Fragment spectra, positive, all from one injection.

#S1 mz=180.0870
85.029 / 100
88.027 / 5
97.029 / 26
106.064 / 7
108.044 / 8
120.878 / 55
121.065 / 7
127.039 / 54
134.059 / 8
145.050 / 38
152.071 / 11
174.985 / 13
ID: The ion is C6H14NO5+. RT = 20 s.
Peak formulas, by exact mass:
m/z 145.050 C6H9O4+
m/z 127.039 C6H7O3+
m/z 97.029 C5H5O2+
m/z 85.029 C4H5O2+
Structure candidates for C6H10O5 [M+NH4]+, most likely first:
1,6-anhydro-b-glucose, OC1C2COC(O2)C(O)C1O: 0.22
3,6-anhydro-galactose, OC1OC2COC(C1O)C2O: 0.11
1,5-Anhydro-fructose, O=C1COC(CO)C(O)C1O: 0.08
2,5-Anhydro-mannose, O=CC1OC(CO)C(O)C1O: 0.04
none of these: 0.55

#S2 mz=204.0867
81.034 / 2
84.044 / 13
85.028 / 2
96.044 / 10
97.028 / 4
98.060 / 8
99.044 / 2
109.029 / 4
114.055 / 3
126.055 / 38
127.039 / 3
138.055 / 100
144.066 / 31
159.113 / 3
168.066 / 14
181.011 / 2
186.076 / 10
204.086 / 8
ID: [M+H-H2O]+ of N-acetylglucosamine (C8H15NO6); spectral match. CC(=O)NC1C(O)OC(CO)C(O)C1O Ambiguous: N-Acetyl-D-Mannosamine (CC(=O)NC(C=O)C(O)C(O)C(O)CO) fits too. Compound class: Organic oxygen compounds > Organooxygen compounds. RT = 70 s.
Peak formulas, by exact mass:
m/z 204.086 precursor
m/z 186.076 C8H12NO4+
m/z 168.066 C8H10NO3+
m/z 144.066 C6H10NO3+
m/z 138.055 C7H8NO2+
m/z 127.039 C6H7O3+
m/z 126.055 C6H8NO2+
m/z 109.029 C6H5O2+
m/z 99.044 C5H7O2+
m/z 98.060 C5H8NO+
m/z 97.028 C5H5O2+
m/z 96.044 C5H6NO+
m/z 84.044 C4H6NO+
m/z 81.034 C5H5O+

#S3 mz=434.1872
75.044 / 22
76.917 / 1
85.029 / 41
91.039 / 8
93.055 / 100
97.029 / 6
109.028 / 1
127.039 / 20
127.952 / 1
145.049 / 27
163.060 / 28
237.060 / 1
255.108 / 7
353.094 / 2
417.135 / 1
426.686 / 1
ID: C15H32NO13+; most likely C15H28O13 as [M+NH4]+. No structure assigned. Class: Glycerolipids. RT = 72 s.
Peak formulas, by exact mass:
m/z 255.108 C9H19O8+
m/z 163.060 C6H11O5+
m/z 145.049 C6H9O4+
m/z 127.039 C6H7O3+
m/z 97.029 C5H5O2+
m/z 93.055 C3H9O3+
m/z 91.039 C3H7O3+
m/z 85.029 C4H5O2+
m/z 75.044 C3H7O2+
Structure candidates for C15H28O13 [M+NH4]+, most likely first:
OCC(O)COC1OC(COC2OC(CO)C(O)C(O)C2O)C(O)C(O)C1O: 0.09
OCC1OC(OCC(O)COC2OC(CO)C(O)C(O)C2O)C(O)C(O)C1O: 0.05
2-(D-glucopyranosyloxy)-3-hydroxypropyl D-galactopyranoside, OCC(COC1OC(CO)C(O)C(O)C1O)OC1OC(CO)C(O)C(O)C1O: 0.04
none of these: 0.82

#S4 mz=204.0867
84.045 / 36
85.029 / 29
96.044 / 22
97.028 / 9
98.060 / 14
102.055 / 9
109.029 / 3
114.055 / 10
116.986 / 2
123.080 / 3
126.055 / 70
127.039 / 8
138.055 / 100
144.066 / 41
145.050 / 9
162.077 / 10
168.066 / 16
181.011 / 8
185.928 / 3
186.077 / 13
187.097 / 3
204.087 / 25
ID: [M+H-H2O]+ of N-acetylglucosamine (C8H15NO6); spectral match. C1(O)C(CO)OC(O)C(NC(C)=O)C1O Ambiguous: N-Acetyl-D-Mannosamine (CC(=O)NC(C=O)C(O)C(O)C(O)CO) fits too. (Organic oxygen compounds > Organooxygen compounds). RT = 76 s.
Peak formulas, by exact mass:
m/z 204.087 precursor
m/z 186.077 C8H12NO4+
m/z 168.066 C8H10NO3+
m/z 162.077 C6H12NO4+
m/z 144.066 C6H10NO3+
m/z 138.055 C7H8NO2+
m/z 127.039 C6H7O3+
m/z 126.055 C6H8NO2+
m/z 114.055 C5H8NO2+
m/z 109.029 C6H5O2+
m/z 98.060 C5H8NO+
m/z 97.028 C5H5O2+
m/z 96.044 C5H6NO+
m/z 84.045 C4H6NO+

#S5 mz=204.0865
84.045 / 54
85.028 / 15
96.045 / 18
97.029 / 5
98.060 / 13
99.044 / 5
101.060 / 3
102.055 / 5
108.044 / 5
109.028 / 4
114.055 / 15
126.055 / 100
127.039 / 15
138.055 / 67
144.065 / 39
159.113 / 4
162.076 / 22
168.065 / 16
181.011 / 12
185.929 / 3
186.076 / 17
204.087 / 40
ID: Neutral formula C8H15NO6 ([M+H-H2O]+); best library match N-acetylglucosamine, SMILES CC(=O)NC1C(O)OC(CO)C(O)C1O. The isomer N-Acetyl-D-Mannosamine (CC(=O)NC(C=O)C(O)C(O)C(O)CO) fits about as well. Belongs to Organic oxygen compounds > Organooxygen compounds. RT = 82 s.
Peak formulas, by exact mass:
m/z 204.087 precursor
m/z 186.076 C8H12NO4+
m/z 168.065 C8H10NO3+
m/z 162.076 C6H12NO4+
m/z 144.065 C6H10NO3+
m/z 138.055 C7H8NO2+
m/z 127.039 C6H7O3+
m/z 126.055 C6H8NO2+
m/z 114.055 C5H8NO2+
m/z 109.028 C6H5O2+
m/z 108.044 C6H6NO+
m/z 99.044 C5H7O2+
m/z 98.060 C5H8NO+
m/z 97.029 C5H5O2+
m/z 96.045 C5H6NO+
m/z 84.045 C4H6NO+

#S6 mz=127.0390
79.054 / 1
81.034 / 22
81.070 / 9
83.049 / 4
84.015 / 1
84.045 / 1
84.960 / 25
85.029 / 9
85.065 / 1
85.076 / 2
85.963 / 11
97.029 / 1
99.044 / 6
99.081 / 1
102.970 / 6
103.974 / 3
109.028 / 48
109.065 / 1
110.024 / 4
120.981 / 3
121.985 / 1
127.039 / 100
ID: The ion is C6H7O3+. RT = 90 s.
Peak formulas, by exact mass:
m/z 127.039 precursor
m/z 109.028 C6H5O2+
m/z 99.044 C5H7O2+
m/z 85.029 C4H5O2+
m/z 83.049 C5H7O+
m/z 81.034 C5H5O+

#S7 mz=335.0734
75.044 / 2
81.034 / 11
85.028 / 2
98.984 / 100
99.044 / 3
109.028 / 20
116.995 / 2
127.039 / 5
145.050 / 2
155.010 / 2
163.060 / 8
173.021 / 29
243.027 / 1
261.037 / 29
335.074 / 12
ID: C9H20O11P+; most likely C9H19O11P as [M+H]+. No structure assigned. Class: Glycerophospholipids. RT = 244 s.
Peak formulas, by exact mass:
m/z 335.074 precursor
m/z 261.037 C6H14O9P+
m/z 173.021 C3H10O6P+
m/z 163.060 C6H11O5+
m/z 127.039 C6H7O3+
m/z 109.028 C6H5O2+
m/z 98.984 H4O4P+
m/z 81.034 C5H5O+
Structure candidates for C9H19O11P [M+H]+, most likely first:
Glycerylphosphoinositol, O=P(O)(OCC(O)CO)OC1C(O)C(O)C(O)C(O)C1O: 0.39
O=P(O)(OCC(O)CO)OC1OC(CO)C(O)C(O)C1O: 0.04
O=P(O)(OC(CO)CO)OC1C(O)C(O)C(O)C(O)C1O (in silico): 0.03
none of these: 0.54

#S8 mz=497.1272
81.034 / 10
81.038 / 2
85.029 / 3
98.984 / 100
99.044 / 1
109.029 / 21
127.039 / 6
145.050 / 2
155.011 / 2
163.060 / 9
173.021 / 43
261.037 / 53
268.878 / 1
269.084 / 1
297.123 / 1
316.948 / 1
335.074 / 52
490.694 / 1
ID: C15H30O16P+; most likely C15H29O16P as [M+H]+. No structure assigned. RT = 246 s.
Peak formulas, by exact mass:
m/z 335.074 C9H20O11P+
m/z 261.037 C6H14O9P+
m/z 173.021 C3H10O6P+
m/z 163.060 C6H11O5+
m/z 127.039 C6H7O3+
m/z 109.029 C6H5O2+
m/z 98.984 H4O4P+
m/z 81.034 C5H5O+
Structure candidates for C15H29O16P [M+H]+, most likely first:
O=P(O)(OCC(O)CO)OC1C(O)C(O)C(O)C(O)C1OC1OC(CO)C(O)C(O)C1O (in silico): 0.10
O=P(O)(OCC(CO)OC1OC(CO)C(O)C(O)C1O)OC1C(O)C(O)C(O)C(O)C1O (in silico): 0.03
none of these: 0.87

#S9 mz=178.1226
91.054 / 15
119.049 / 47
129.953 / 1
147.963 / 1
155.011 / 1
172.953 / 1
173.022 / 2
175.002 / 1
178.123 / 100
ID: The ion is C11H16NO+. RT = 319 s.
Peak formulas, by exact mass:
m/z 178.123 precursor
m/z 119.049 C8H7O+
m/z 91.054 C7H7+
Structure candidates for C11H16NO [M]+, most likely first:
trimethyl(phenacyl)azanium, C[N+](C)(C)CC(=O)c1ccccc1: 0.20
none of these: 0.80

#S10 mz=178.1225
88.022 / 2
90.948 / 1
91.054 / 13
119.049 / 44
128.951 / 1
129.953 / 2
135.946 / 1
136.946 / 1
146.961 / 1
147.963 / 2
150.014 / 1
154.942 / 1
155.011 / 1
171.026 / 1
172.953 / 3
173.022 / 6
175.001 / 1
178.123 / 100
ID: The ion is C11H16NO+. RT = 325 s.
Peak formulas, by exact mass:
m/z 178.123 precursor
m/z 119.049 C8H7O+
m/z 91.054 C7H7+
Structure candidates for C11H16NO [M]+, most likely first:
(2-formylphenyl)methyl-trimethylazanium, C[N+](C)(C)Cc1ccccc1C=O: 0.07
trimethyl-(4-methylbenzoyl)azanium, Cc1ccc(C(=O)[N+](C)(C)C)cc1: 0.03
none of these: 0.90

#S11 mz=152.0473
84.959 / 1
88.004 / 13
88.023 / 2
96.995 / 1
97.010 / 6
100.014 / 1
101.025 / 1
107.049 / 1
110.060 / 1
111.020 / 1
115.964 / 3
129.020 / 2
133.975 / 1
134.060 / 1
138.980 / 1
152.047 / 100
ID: No annotation. RT = 348 s

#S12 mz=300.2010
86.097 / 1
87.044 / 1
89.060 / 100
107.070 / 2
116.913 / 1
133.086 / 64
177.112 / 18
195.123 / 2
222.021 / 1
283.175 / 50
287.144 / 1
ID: Hexaethylene glycol, OCCOCCOCCOCCOCCOCCO; C12H26O7, [M+NH4]+. No standard was run. Class: Organooxygen compounds. RT = 353 s.
Peak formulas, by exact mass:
m/z 283.175 C12H27O7+
m/z 133.086 C6H13O3+ (*CCOCCOCCO)
m/z 89.060 C4H9O2+ (*CCOCCO)
Structure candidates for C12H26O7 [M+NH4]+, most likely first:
Hexaethylene glycol, OCCOCCOCCOCCOCCOCCO: 0.95
none of these: 0.05

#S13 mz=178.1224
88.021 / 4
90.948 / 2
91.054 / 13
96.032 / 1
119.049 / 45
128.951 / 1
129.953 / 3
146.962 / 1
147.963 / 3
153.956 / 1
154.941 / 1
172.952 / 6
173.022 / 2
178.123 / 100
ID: The ion is C11H16NO+. RT = 360 s.
Peak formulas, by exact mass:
m/z 178.123 precursor
m/z 119.049 C8H7O+
m/z 91.054 C7H7+
Structure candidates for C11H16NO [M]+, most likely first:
trimethyl(phenacyl)azanium, C[N+](C)(C)CC(=O)c1ccccc1: 0.39
none of these: 0.61

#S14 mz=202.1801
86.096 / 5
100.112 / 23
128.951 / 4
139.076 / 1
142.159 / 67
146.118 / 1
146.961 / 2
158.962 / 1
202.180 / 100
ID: C11H24NO2+; most likely C11H23NO2 as [M+H]+. No structure assigned. Class: Carboxylic acids and derivatives. RT = 363 s.
Peak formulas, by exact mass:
m/z 202.180 precursor
m/z 142.159 C9H20N+
m/z 100.112 C6H14N+
m/z 86.096 C5H12N+

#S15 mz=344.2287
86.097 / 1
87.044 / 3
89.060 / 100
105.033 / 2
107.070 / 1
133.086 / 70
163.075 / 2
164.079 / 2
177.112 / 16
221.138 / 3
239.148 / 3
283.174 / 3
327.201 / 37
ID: heptaethylene glycol, OCCOCCOCCOCCOCCOCCOCCO; C14H30O8, [M+NH4]+. No standard was run. Class: Organooxygen compounds. RT = 369 s.
Peak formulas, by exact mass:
m/z 327.201 C14H31O8+
m/z 177.112 C8H17O4+ (*CCOCCOCCOCCO)
m/z 133.086 C6H13O3+ (*CCOCCOCCO)
m/z 89.060 C4H9O2+ (*CCOCCO)
Structure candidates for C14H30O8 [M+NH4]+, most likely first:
heptaethylene glycol, OCCOCCOCCOCCOCCOCCOCCO: 0.96
none of these: 0.04

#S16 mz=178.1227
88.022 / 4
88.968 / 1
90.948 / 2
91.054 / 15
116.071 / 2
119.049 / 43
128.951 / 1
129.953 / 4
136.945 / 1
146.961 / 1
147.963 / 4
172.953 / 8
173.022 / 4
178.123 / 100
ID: The ion is C11H16NO+. RT = 369 s.
Peak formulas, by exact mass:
m/z 178.123 precursor
m/z 119.049 C8H7O+
m/z 91.054 C7H7+

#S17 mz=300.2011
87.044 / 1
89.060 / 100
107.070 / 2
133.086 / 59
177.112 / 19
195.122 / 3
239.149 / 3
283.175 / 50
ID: Hexaethylene glycol, OCCOCCOCCOCCOCCOCCO; C12H26O7, [M+NH4]+. No standard was run. RT = 371 s.
Peak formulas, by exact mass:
m/z 283.175 C12H27O7+
m/z 133.086 C6H13O3+ (*CCOCCOCCO)
m/z 89.060 C4H9O2+ (*CCOCCO)
Structure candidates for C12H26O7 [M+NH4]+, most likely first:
Hexaethylene glycol, OCCOCCOCCOCCOCCOCCO: 0.95
none of these: 0.05

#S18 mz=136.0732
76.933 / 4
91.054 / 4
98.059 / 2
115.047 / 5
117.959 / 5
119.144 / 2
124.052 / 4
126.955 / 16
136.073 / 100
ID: No confident match or formula. RT = 375 s

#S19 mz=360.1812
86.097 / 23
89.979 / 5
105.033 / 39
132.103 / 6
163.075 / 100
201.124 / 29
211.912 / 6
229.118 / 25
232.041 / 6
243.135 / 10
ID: The ion is C20H26NO5+. Class: Benzene and substituted derivatives. RT = 376 s.
Peak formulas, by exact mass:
m/z 163.075 C10H11O2+
m/z 105.033 C7H5O+

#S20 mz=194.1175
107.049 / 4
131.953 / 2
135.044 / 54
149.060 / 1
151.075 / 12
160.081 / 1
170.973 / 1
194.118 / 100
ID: The ion is C11H16NO2+. RT = 382 s.
Peak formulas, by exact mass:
m/z 194.118 precursor
m/z 151.075 C9H11O2+
m/z 135.044 C8H7O2+
m/z 107.049 C7H7O+

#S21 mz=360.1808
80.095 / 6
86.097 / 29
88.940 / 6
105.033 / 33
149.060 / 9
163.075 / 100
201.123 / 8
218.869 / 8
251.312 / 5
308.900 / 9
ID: The ion is C20H26NO5+. RT = 389 s.
Peak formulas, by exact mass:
m/z 163.075 C10H11O2+
m/z 149.060 C9H9O2+
m/z 105.033 C7H5O+

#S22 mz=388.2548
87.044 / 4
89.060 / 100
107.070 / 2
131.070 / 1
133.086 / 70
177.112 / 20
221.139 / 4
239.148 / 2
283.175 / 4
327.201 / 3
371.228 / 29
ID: Octaethylene glycol, OCCOCCOCCOCCOCCOCCOCCOCCO; C16H34O9, [M+NH4]+. No standard was run. Class: Organooxygen compounds. RT = 390 s.
Peak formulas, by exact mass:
m/z 371.228 C16H35O9+
m/z 177.112 C8H17O4+ (*CCOCCOCCOCCO)
m/z 133.086 C6H13O3+ (*CCOCCOCCO)
m/z 89.060 C4H9O2+ (*CCOCCO)
Structure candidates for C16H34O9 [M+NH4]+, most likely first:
Octaethylene glycol, OCCOCCOCCOCCOCCOCCOCCOCCO: 0.91
none of these: 0.09

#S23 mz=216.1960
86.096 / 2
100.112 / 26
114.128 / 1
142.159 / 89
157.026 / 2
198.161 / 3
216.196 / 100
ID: C12H26NO2+; most likely C12H25NO2 as [M+H]+. No structure assigned. Class: Carboxylic acids and derivatives. RT = 395 s.
Peak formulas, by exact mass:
m/z 216.196 precursor
m/z 142.159 C9H20N+
m/z 100.112 C6H14N+
Structure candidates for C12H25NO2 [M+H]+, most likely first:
3-(dibutylamino)-2-methylpropanoic acid, CCCCN(CCCC)CC(C)C(=O)O: 0.10
methyl 3-(dibutylamino)propanoate, CCCCN(CCCC)CCC(=O)OC: 0.05
none of these: 0.85

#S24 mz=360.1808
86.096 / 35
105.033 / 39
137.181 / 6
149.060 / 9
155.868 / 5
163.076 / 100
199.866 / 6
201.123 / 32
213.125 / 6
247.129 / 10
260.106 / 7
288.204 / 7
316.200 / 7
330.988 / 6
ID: The ion is C20H26NO5+. Class: Benzene and substituted derivatives. RT = 399 s.
Peak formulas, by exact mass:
m/z 260.106 C18H14NO+
m/z 163.076 C10H11O2+
m/z 149.060 C9H9O2+
m/z 105.033 C7H5O+

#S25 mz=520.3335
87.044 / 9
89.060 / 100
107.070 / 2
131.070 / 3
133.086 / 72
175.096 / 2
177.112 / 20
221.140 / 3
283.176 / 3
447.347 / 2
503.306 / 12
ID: [M+NH4]+ of undecaethylene glycol (C22H46O12); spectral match. O(CCOCCO)CCOCCOCCOCCOCCOCCOCCOCCOCCO. Belongs to Organic oxygen compounds / Organooxygen compounds. RT = 403 s.
Peak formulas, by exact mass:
m/z 503.306 C22H47O12+
m/z 221.140 C10H21O5+ (*CCOCCOCCOCCOCCO)
m/z 177.112 C8H17O4+ (*CCOCCOCCOCCO)
m/z 175.096 C8H15O4+
m/z 133.086 C6H13O3+ (*CCOCCOCCO)
m/z 131.070 C6H11O3+
m/z 89.060 C4H9O2+ (*CCOCCO)
m/z 87.044 C4H7O2+
